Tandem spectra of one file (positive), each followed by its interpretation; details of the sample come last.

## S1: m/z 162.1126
dominant, above 20% of base peak | 60.0813 [C3H10N+], 103.0391 [C4H7O3+ loss of C3H9N], 162.1126 [C7H16NO3+ precursor]
intermediate, 5-20% | 85.0285 [C4H5O2+ loss of C3H11NO], 102.0915 [C5H12NO+ loss of C2H4O2]
minor, below 5% | 61.0846, 98.0602, 104.0424
ID: Composition C7H16NO3+; not identified further. (p = 1.00). Retention 0.7 min.

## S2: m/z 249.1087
dominant, above 20% of base peak | 56.0500 [C3H6N+], 102.0551 [C4H8NO2+], 116.0709 [C5H10NO2+], 132.0661 [C5H10NO3+], 160.0606 [C6H10NO4+ loss of C3H7NO2], 186.0225, 249.1083 [C9H17N2O6+ precursor]
intermediate, 5-20% | 174.0765 [C7H12NO4+ loss of C2H5NO2], 203.1033 [C8H15N2O4+ loss of CH2O2], 231.0976 [C9H15N2O5+ loss of H2O]
ID: C9H17N2O6+; most likely C9H16N2O6 as [M+H]+. No structure assigned. (p = 0.97). Retention 1.0 min.

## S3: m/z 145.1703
dominant, above 20% of base peak | 100.1122 [C6H14N+ loss of C2H7N]
intermediate, 5-20% | 84.9599, 101.1156, 121.9664, 122.0195, 128.0197
minor, below 5% | 72.0811 [C4H10N+ loss of C4H11N], 99.0442, 102.9704, 118.9676
ID: C8H21N2+; most likely C8H20N2 as [M+H]+. No structure assigned. (p = 0.92). Retention 0.2 min.

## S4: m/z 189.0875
dominant, above 20% of base peak | 102.0551 [C4H8NO2+ loss of C3H5NO2]
intermediate, 5-20% | 56.0500 [C3H6N+], 58.0656 [C3H8N+], 143.0819 [C6H11N2O2+ loss of CH2O2], 189.0874 [C7H13N2O4+ precursor]
minor, below 5% | 70.0655, 103.0584, 114.0552, 130.0741, 132.0659
ID: Composition C7H13N2O4+; not identified further. May be an in-source fragment. (p = 1.00). Retention 0.9 min.

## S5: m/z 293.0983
dominant, above 20% of base peak | 132.0659 [C5H10NO3+], 160.0607 [C6H10NO4+]
intermediate, 5-20% | 86.0602 [C4H8NO+], 88.0395 [C3H6NO2+], 114.0553 [C5H8NO2+], 161.0639, 293.0982 [C10H17N2O8+ precursor]
minor, below 5% | 74.0604 [C3H8NO+], 133.0693, 247.0923 [C9H15N2O6+ loss of CH2O2]
ID: EDTA, C10H16N2O8, [M+H]+, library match (level 2). SMILES C(C(=O)O)N(CCN(CC(=O)O)CC(=O)O)CC(=O)O No standard was run, so an isomer is possible. Retention 0.2 min.

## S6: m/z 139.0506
dominant, above 20% of base peak | 121.0400 [C6H5N2O+ loss of H2O], 139.0507 [C6H7N2O2+ precursor]
intermediate, 5-20% | 68.9975, 74.0967, 93.0449 [C5H5N2+ loss of CH2O2], 95.0605 [C5H7N2+ loss of CO2], 122.0433
minor, below 5% | 70.9422, 111.0079, 111.9686
ID: [M+H]+, C6H6N2O2, O=C(O)C=Cc1c[nH]cn1, Urocanic acid [level 2] Regioisomers cannot be ruled out by MS2. Retention 0.9 min.

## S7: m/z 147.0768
dominant, above 20% of base peak | 84.0446 [C4H6NO+ loss of CH5NO2], 84.0810, 130.0504 [C5H8NO3+ loss of NH3], 130.0867
intermediate, 5-20% | 101.0711 [C4H9N2O+ loss of CH2O2], 102.0551 [C4H8NO2+ loss of CH3NO]
minor, below 5% | 85.0479, 85.0844, 131.0536, 147.0769 [C5H11N2O3+ precursor]
ID: [M+H]+ of Glutamine (C5H10N2O3); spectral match. NC(=O)CCC(N)C(=O)O. Retention 0.8 min.

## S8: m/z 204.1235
dominant, above 20% of base peak | 85.0286 [C4H5O2+ acylcarnitine marker], 204.1235 [C9H18NO4+ precursor]
intermediate, 5-20% | 60.0813 [C3H10N+ protonated trimethylamine], 145.0499 [C6H9O4+ loss of C3H9N]
minor, below 5% | 86.0319, 144.1022 [C7H14NO2+ loss of C2H4O2]
ID: Putatively Acetylcarnitine (C9H18NO4, [M]+): CC(=O)OC(CC(=O)O)C[N+](C)(C)C Lipid shorthand: CAR 2:0. Retention 0.7 min.

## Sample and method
Sample origin: Rattus norvegicus
Acquired on: Q Exactive
Sample metadata: sex: male
Project: Nicotine Feeding Response Metabolomics
Tags: nicotine, untargetted metabolomics
MassIVE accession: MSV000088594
